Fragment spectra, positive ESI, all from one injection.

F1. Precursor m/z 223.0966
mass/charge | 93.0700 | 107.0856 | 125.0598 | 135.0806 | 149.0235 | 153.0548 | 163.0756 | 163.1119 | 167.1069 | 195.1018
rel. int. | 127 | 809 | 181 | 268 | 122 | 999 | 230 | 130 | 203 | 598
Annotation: Composition C12H15O4+; not identified further. Estimated probability 1.00. Eluted at 9.8 min.
Assigned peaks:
m/z 93.0700 C7H9+
m/z 107.0856 C8H11+
m/z 125.0598 C7H9O2+ (loss of C5H6O2)
m/z 135.0806 C9H11O+ (loss of C3H4O3)
m/z 149.0235 C8H5O3+ (loss of C4H10O)
m/z 153.0548 C8H9O3+ (loss of C4H6O)
m/z 163.0756 C10H11O2+ (loss of C2H4O2)
m/z 167.1069 C10H15O2+ (loss of C2O2)
m/z 195.1018 C11H15O3+ (loss of CO)

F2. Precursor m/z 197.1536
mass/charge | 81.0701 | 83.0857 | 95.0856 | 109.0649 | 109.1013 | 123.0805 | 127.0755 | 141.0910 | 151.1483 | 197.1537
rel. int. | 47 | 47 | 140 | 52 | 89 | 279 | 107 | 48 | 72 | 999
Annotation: C12H21O2+; most likely C12H20O2 as [M+H]+. No structure assigned. Estimated probability 0.97. Eluted at 9.7 min.
Candidates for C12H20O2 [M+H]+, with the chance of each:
3,4,5-Trimethyl-5-pentyl-5H-furan-2-one, CCCCCC1(C)OC(=O)C(C)=C1C (0.09)
2-hexyl-2,5-dimethylfuran-3-one, CCCCCCC1(C)OC(C)=CC1=O (0.04)
4-hexyl-5,5-dimethylfuran-2-one, CCCCCCC1=CC(=O)OC1(C)C (0.03)
other (0.84)
Assigned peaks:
m/z 81.0701 C6H9+
m/z 83.0857 C6H11+
m/z 95.0856 C7H11+
m/z 109.0649 C7H9O+ (loss of C5H12O)
m/z 109.1013 C8H13+ (loss of C4H8O2)
m/z 123.0805 C8H11O+ (loss of C4H10O)
m/z 127.0755 C7H11O2+ (loss of C5H10)
m/z 141.0910 C8H13O2+ (loss of C4H8)
m/z 151.1483 C11H19+ (loss of CH2O2)
m/z 197.1537 precursor

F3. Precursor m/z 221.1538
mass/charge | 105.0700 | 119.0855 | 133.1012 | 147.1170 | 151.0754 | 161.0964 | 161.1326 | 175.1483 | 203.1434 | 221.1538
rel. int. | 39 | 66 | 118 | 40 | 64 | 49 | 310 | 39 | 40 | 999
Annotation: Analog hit: Dihydrojasmonic Acid | CCCCCC1C(=O)CCC1CC(=O)O | [M+H-H2O]+ | delta +26.0157 | +C2H2. 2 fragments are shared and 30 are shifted. Ion formula C14H21O2+. Likely change: C2H2 more (two carbons and a double bond). The formula is firmer than the structure. Eluted at 9.7 min.
Assigned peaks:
m/z 105.0700 C8H9+
m/z 119.0855 C9H11+
m/z 133.1012 C10H13+ (loss of C4H8O2)
m/z 147.1170 C11H15+ (loss of C3H6O2)
m/z 151.0754 C9H11O2+ (loss of C5H10)
m/z 161.0964 C11H13O+ (loss of C3H8O)
m/z 161.1326 C12H17+ (loss of C2H4O2)
m/z 175.1483 C13H19+ (loss of CH2O2)
m/z 203.1434 C14H19O+ (loss of H2O)
m/z 221.1538 precursor

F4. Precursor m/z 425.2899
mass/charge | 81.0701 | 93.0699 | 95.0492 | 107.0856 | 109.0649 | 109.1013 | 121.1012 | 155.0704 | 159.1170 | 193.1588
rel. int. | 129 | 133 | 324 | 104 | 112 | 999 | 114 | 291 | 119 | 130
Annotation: Composition C24H41O6+; not identified further. Estimated probability 1.00. Eluted at 9.7 min.
Assigned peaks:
m/z 81.0701 C6H9+
m/z 93.0699 C7H9+
m/z 95.0492 C6H7O+
m/z 107.0856 C8H11+
m/z 109.0649 C7H9O+
m/z 109.1013 C8H13+
m/z 121.1012 C9H13+
m/z 155.0704 C8H11O3+
m/z 159.1170 C12H15+
m/z 193.1588 C13H21O+

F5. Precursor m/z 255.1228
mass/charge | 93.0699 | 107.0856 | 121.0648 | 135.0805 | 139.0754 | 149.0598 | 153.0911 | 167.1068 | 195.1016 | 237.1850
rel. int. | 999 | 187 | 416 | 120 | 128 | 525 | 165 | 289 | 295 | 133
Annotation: Composition C13H19O5+; not identified further. Estimated probability 1.00. Eluted at 9.7 min.
Assigned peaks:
m/z 93.0699 C7H9+
m/z 107.0856 C8H11+
m/z 121.0648 C8H9O+
m/z 135.0805 C9H11O+
m/z 139.0754 C8H11O2+
m/z 149.0598 C9H9O2+
m/z 153.0911 C9H13O2+
m/z 167.1068 C10H15O2+ (loss of C3H4O3)
m/z 195.1016 C11H15O3+ (loss of C2H4O2)

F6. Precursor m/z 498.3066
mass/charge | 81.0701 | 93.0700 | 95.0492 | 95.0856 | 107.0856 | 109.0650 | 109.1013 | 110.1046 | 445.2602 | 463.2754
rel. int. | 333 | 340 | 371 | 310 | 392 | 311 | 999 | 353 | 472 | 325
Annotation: C26H44NO8+; most likely C26H40O8 as [M+NH4]+. No structure assigned. Estimated probability 0.98. Eluted at 9.7 min.
Assigned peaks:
m/z 81.0701 C6H9+
m/z 93.0700 C7H9+
m/z 95.0492 C6H7O+
m/z 95.0856 C7H11+
m/z 107.0856 C8H11+
m/z 109.0650 C7H9O+
m/z 109.1013 C8H13+
m/z 445.2602 C26H37O6+ (loss of 2 H2O + NH3)

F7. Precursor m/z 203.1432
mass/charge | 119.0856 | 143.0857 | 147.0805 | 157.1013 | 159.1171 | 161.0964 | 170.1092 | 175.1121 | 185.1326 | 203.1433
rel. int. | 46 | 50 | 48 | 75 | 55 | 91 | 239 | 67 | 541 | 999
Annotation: Composition C14H19O+; not identified further. Estimated probability 1.00. Eluted at 9.6 min.
Assigned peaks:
m/z 119.0856 C9H11+ (loss of C5H8O)
m/z 143.0857 C11H11+ (loss of C3H8O)
m/z 147.0805 C10H11O+ (loss of C4H8)
m/z 157.1013 C12H13+ (loss of C2H6O)
m/z 159.1171 C12H15+ (loss of C2H4O)
m/z 161.0964 C11H13O+ (loss of C3H6)
m/z 170.1092 C13H14+•
m/z 175.1121 C12H15O+ (loss of C2H4)
m/z 185.1326 C14H17+ (loss of H2O)
m/z 203.1433 precursor

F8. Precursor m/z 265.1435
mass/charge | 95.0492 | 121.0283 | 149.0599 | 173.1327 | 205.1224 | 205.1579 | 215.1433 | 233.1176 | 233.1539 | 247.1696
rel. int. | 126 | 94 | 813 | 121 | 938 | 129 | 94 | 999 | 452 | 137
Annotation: C15H21O4+; most likely C15H20O4 as [M+H]+. No structure assigned. Estimated probability 0.97. Eluted at 9.7 min.
Assigned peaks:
m/z 95.0492 C6H7O+
m/z 121.0283 C7H5O2+
m/z 149.0599 C9H9O2+
m/z 173.1327 C13H17+ (loss of C2H4O4)
m/z 205.1224 C13H17O2+ (loss of C2H4O2)
m/z 233.1176 C14H17O3+ (loss of CH4O)

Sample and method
Source given for the study: environmental samples
MS platform: Q Exactive
Study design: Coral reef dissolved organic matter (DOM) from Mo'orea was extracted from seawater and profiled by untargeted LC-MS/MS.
Method: Q Exactive LC-MS/MS, PPL extract
Setting: coral reef, Mo'orea
Material: seawater DOM (PPL extract)
Study: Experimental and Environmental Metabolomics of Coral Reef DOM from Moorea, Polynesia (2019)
